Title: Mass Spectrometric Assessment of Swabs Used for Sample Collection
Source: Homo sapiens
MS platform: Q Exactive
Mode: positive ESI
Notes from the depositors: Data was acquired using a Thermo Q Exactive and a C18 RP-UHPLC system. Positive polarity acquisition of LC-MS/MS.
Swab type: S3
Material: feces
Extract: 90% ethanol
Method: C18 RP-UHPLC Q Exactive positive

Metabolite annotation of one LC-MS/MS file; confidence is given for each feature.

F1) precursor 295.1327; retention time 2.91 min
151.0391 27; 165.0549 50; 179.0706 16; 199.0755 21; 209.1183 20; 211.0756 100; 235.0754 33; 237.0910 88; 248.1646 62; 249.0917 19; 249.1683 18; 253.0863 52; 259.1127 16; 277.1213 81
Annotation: Composition C19H19O3+; not identified further. This ion alone may not settle the call.

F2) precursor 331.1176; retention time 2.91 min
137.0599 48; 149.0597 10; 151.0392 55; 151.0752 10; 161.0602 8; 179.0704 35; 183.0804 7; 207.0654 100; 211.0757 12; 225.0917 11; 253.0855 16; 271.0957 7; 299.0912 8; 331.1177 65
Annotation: Likely formula C18H18O6 ([M+H]+, ion C18H19O6+).

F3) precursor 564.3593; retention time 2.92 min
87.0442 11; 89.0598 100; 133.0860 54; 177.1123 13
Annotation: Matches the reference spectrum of dodecaethylene glycol. Formula C24H50O13, ion [M+NH4]+, structure O(CCO)CCOCCOCCOCCOCCOCCOCCOCCOCCOCCOCCO. Class: Organic oxygen compounds / Organooxygen compounds.

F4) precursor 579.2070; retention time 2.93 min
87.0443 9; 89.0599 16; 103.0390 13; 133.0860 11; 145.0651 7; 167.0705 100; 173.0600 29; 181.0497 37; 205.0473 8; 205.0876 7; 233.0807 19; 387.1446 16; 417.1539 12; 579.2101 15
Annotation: Composition C28H35O13+; not identified further. Class: Lignan glycosides.
Possible structures for C28H36O14 [M+H-H2O]+ (probability): COc1cc(C2OCC3(OC4OC(CO)C(O)C(O)C4O)C(c4cc(OC)c(O)c(OC)c4)OCC23)cc(OC)c1O (0.15); none of these (0.85)

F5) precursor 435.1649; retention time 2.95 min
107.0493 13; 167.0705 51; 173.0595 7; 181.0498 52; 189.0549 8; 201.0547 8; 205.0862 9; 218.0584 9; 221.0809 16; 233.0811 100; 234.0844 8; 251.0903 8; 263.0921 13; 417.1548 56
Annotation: Likely formula C22H26O9 ([M+H]+, ion C22H27O9+). Class: Furanoid lignans.
Possible structures for C22H26O9 [M+H]+ (probability): Ciwujiatone, COc1cc(C(=O)C2COC(c3cc(OC)c(O)c(OC)c3)C2CO)cc(OC)c1O (0.45); COc1cc(C2OCC3C2COC3(O)c2cc(OC)c(O)c(OC)c2)cc(OC)c1O (in silico) (0.03); none of these (0.52)

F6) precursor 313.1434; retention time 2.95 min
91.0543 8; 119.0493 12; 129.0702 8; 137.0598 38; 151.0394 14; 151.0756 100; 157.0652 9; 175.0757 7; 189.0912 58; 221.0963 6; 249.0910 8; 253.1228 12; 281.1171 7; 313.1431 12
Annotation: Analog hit: 1-(4-hydroxy-3-methoxyphenyl)-6-methoxy-2,3-dimethyl-3,4-dihydro-1H-naphthalene-2,7-diol | COc1cc(C2c3cc(O)c(OC)cc3CC(C)C2(C)O)ccc1O | [M+H-H2O]+ | delta -14.0157 | -CH2. Ion formula C19H21O4+. Treat the relationship as a lead only.

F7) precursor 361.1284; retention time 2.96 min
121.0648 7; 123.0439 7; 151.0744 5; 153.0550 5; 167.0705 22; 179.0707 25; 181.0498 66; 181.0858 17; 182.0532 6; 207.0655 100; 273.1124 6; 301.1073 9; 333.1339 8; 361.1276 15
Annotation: Composition C19H21O7+; not identified further.

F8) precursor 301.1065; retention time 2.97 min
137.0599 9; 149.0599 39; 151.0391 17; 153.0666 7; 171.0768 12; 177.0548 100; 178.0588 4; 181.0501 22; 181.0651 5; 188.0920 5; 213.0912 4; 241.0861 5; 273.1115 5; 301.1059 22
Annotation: Composition C17H17O5+; not identified further.

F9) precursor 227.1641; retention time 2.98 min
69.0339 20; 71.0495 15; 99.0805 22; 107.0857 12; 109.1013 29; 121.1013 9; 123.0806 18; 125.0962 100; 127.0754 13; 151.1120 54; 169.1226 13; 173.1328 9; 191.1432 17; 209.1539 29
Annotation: Composition C13H23O3+; not identified further.

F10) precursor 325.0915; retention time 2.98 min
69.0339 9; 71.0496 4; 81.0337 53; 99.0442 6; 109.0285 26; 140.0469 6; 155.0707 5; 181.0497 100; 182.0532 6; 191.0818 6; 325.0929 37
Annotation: Composition C15H17O8+; not identified further.
Possible structures for C15H20O10 [M+H-2H2O]+ (probability): COc1cc(C(=O)OCC2OC(O)C(O)C(O)C2O)cc(OC)c1O (0.28); none of these (0.72)

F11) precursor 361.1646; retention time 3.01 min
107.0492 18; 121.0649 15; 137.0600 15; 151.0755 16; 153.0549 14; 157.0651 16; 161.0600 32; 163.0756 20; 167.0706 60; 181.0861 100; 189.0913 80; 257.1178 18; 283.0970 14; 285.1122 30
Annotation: Composition C20H25O6+; not identified further.

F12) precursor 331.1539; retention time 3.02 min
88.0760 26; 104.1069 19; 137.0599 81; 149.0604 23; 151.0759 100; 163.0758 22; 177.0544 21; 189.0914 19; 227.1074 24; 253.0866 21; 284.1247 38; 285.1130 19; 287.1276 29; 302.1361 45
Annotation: Likely formula C19H22O5 ([M+H]+, ion C19H23O5+).

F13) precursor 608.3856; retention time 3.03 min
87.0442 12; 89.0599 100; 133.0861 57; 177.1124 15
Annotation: Level 3: C26H54O14 | [M+NH4]+ | HO-PEG13-OH or isomer | OCCOCCOCCOCCOCCOCCOCCOCCOCCOCCOCCOCCOCCO

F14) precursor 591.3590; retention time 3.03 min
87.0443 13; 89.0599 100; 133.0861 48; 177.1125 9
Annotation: C26H54O14, seen as [M+H]+. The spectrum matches HO-PEG13-OH, C(O)COCCOCCOCCOCCOCCOCCOCCOCCOCCOCCOCCOCCO (MSI level 2).

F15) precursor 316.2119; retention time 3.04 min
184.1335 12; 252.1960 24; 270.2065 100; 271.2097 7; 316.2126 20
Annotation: Likely formula C16H29NO5 ([M+H]+, ion C16H30NO5+). Class: Carboxylic acids and derivatives.

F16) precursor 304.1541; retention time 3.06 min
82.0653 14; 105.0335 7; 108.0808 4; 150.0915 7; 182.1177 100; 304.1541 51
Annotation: Neutral formula C17H21NO4 ([M+H]+); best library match Cocaine, SMILES COC(=O)C1C(OC(=O)c2ccccc2)CC2CCC1N2C.

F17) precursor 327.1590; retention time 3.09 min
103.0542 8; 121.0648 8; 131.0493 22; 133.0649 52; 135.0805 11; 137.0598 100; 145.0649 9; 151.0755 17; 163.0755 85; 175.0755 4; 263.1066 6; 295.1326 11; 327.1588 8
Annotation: Composition C20H23O4+; not identified further.
Possible structures (probability): Secoisolariciresinol, COc1cc(CC(CO)C(CO)Cc2ccc(O)c(OC)c2)ccc1O as [M+H-2H2O]+ (0.30); COc1ccc2c(c1)CC(C1COc3ccc(OC)cc3C1)CO2 as [M+H]+ (0.03); none of these (0.67)

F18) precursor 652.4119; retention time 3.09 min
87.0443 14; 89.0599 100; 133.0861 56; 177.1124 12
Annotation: Formula C28H58O15, ion [M+NH4]+. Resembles HO-PEG14-OH (OCCOCCOCCOCCOCCOCCOCCOCCOCCOCCOCCOCCOCCOCCO) but not peak for peak; possibly an isomer.

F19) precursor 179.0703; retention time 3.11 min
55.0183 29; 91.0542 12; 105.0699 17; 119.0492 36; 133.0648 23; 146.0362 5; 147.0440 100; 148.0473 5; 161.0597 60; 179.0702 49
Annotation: Coniferyl aldehyde, C10H10O3, [M+H]+, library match (level 2). SMILES COc1cc(C=CC=O)ccc1O

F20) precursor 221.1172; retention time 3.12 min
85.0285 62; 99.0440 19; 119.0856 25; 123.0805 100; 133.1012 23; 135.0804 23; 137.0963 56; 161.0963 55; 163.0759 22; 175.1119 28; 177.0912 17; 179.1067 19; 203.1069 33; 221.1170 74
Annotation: Composition C13H17O3+; not identified further.

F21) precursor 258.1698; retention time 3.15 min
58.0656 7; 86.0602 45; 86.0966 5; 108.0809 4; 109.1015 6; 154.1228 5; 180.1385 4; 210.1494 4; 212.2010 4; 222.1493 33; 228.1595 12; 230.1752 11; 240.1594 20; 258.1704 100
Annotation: Composition C13H24NO4+; not identified further.

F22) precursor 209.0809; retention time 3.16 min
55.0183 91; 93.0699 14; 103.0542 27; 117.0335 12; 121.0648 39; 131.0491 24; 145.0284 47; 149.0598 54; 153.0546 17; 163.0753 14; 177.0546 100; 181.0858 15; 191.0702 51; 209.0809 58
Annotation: Sinapaldehyde, C11H12O4, [M+H]+, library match (level 2). SMILES COc1cc(C=CC=O)cc(OC)c1O

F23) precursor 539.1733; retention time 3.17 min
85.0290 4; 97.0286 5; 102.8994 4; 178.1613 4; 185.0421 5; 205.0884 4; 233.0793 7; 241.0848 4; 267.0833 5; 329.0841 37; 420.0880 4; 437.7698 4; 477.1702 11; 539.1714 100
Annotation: Likely formula C23H32O13 ([M+Na]+, ion C23H32NaO13+).
Possible structures for C23H32O13 [M+Na]+ (probability): COc1cc(C=CCO)cc(OC)c1OC1OC(COC(=O)CC(C)(O)CC(=O)O)C(O)C(O)C1O (0.51); COC(=O)CCc1ccc(OC)cc1OC1OC(COC(=O)CC(C)(O)CC(=O)O)C(O)C(O)C1O (0.07); none of these (0.42)

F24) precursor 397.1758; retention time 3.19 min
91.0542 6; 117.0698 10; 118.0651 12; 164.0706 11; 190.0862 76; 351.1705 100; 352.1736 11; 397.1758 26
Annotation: Neutral formula C22H24N2O5 ([M+H]+); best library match Benazeprilat, SMILES O=C(O)CN1C(=O)C(NC(CCc2ccccc2)C(=O)O)CCc2ccccc21.

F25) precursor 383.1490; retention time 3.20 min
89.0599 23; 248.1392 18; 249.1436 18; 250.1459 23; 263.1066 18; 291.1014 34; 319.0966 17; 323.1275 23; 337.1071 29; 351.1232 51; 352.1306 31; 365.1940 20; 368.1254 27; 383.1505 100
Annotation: Composition C22H23O6+; not identified further.

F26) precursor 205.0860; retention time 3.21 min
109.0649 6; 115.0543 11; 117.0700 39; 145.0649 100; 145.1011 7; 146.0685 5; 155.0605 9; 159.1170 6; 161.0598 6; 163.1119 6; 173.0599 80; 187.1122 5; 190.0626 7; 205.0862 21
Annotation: Composition C12H13O3+; not identified further.

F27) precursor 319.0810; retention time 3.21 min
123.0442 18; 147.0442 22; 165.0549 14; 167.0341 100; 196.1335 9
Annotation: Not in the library, but it fragments like 3`,4,4`,5,7-Pentahydroxyflavan (Oc1cc(O)c2c(c1)OC(c1ccc(O)c(O)c1)CC2O) offset by +27.9949 = +CO. Ion C16H15O7+, neutral C16H14O7. The link is tentative.

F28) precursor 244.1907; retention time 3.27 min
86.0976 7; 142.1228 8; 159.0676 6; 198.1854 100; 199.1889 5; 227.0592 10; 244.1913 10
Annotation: Likely formula C13H25NO3 ([M+H]+, ion C13H26NO3+). Class: Carboxylic acids and derivatives.

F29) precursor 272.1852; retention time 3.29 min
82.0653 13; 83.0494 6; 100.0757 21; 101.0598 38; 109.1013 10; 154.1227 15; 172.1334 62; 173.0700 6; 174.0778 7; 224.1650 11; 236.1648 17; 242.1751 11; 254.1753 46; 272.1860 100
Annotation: Composition C14H26NO4+; not identified further.

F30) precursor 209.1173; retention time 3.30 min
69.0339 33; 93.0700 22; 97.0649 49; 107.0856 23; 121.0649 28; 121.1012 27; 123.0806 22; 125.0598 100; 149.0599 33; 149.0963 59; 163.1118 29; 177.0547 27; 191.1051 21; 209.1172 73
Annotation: Composition C12H17O3+; not identified further.

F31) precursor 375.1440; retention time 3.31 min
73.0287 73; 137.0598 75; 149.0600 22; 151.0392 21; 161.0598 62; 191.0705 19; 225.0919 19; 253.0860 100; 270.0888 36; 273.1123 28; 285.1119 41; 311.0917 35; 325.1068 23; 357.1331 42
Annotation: Composition C20H23O7+; not identified further.

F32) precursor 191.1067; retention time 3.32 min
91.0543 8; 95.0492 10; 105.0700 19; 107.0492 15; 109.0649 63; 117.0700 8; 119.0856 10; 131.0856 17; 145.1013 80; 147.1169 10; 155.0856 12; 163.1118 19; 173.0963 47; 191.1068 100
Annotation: Composition C12H15O2+; not identified further.

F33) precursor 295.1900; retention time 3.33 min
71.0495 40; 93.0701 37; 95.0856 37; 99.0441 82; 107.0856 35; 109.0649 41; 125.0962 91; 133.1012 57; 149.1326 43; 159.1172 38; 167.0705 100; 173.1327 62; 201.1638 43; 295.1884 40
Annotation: Likely formula C17H26O4 ([M+H]+, ion C17H27O4+).
